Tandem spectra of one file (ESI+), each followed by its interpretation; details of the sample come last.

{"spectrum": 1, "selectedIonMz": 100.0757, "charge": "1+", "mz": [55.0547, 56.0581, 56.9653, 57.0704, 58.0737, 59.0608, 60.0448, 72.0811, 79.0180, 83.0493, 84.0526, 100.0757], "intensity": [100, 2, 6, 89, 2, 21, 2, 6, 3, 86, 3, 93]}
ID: Ion formula C5H10NO+; adduct and structure open. (p = 1.00). Eluted at 151 s.
Annotated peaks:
- 55.0547: C4H7+
- 57.0704: C4H9+
- 72.0811: C4H10N+
- 83.0493: C5H7O+
- 100.0757: C5H10NO+ (precursor)

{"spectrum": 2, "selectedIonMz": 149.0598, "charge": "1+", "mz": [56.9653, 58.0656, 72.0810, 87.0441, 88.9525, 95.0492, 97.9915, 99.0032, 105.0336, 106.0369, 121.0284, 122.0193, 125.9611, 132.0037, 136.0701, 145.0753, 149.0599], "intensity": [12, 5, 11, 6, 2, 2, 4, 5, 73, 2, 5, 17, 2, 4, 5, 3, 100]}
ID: Ion C9H9O2+, likely [M+H]+ of C9H8O2; structure open. (p = 0.97). Eluted at 149 s.
Structure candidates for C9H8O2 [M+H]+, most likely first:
- Cinnamic acid, O=C(O)C=Cc1ccccc1 (32%)
- Vinyl benzoate, C=COC(=O)c1ccccc1 (20%)
- something else (48%)
Annotated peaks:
- 105.0336: C7H5O+
- 121.0284: C7H5O2+
- 149.0599: C9H9O2+ (precursor)

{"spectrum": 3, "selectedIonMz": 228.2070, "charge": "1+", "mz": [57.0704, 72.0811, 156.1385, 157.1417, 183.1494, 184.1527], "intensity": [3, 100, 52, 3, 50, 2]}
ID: Ion formula C12H26N3O+; adduct and structure open. (p = 0.92). Eluted at 150 s.
Annotated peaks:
- 72.0811: C4H10N+
- 156.1385: C9H18NO+
- 183.1494: C10H19N2O+

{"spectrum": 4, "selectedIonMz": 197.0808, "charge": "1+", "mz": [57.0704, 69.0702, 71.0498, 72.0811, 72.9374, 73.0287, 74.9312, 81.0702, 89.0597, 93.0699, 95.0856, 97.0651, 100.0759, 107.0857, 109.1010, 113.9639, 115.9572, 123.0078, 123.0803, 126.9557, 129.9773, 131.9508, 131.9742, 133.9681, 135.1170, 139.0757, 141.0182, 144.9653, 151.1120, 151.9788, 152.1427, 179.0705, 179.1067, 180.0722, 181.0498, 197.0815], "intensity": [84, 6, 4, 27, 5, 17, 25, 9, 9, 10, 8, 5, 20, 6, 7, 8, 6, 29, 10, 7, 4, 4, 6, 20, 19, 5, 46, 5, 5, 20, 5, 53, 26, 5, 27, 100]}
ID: Ion formula C10H13O4+; adduct and structure open. (p = 0.99). Eluted at 150 s.
Annotated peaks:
- 57.0704: C4H9+
- 69.0702: C5H9+
- 71.0498: C4H7O+
- 73.0287: C3H5O2+
- 81.0702: C6H9+
- 89.0597: C4H9O2+
- 93.0699: C7H9+
- 95.0856: C7H11+
- 97.0651: C6H9O+
- 107.0857: C8H11+
- 109.1010: C8H13+
- 123.0803: C8H11O+
- 139.0757: C8H11O2+
- 141.0182: C6H5O4+
- 179.0705: C10H11O3+
- 181.0498: C9H9O4+
- 197.0815: C10H13O4+ (precursor)

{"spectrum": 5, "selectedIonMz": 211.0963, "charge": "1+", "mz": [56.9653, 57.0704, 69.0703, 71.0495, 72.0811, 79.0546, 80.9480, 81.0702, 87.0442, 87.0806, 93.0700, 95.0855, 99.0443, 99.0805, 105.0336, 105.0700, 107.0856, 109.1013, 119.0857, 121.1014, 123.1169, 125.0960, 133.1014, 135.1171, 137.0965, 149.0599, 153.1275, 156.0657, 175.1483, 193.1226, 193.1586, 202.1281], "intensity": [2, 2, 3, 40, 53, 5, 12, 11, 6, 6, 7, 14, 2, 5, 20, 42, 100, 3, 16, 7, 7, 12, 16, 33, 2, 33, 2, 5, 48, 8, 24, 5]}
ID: Ion C11H15O4+, likely [M+H]+ of C11H14O4; structure open. (p = 0.94). Eluted at 150 s.
Annotated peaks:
- 71.0495: C4H7O+
- 79.0546: C6H7+
- 81.0702: C6H9+
- 87.0442: C4H7O2+
- 87.0806: C5H11O+
- 93.0700: C7H9+
- 95.0855: C7H11+
- 99.0805: C6H11O+
- 105.0336: C7H5O+
- 105.0700: C8H9+
- 107.0856: C8H11+
- 119.0857: C9H11+
- 121.1014: C9H13+
- 123.1169: C9H15+
- 125.0960: C8H13O+
- 133.1014: C10H13+
- 149.0599: C9H9O2+

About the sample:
Source given for the study: environmental samples
Acquired on: Q Exactive
Study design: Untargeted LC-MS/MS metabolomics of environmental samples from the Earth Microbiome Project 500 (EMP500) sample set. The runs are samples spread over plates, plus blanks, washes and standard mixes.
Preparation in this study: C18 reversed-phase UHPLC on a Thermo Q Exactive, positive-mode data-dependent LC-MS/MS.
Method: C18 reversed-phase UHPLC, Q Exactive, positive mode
Dataset: EMP 500 Metabolomics
MassIVE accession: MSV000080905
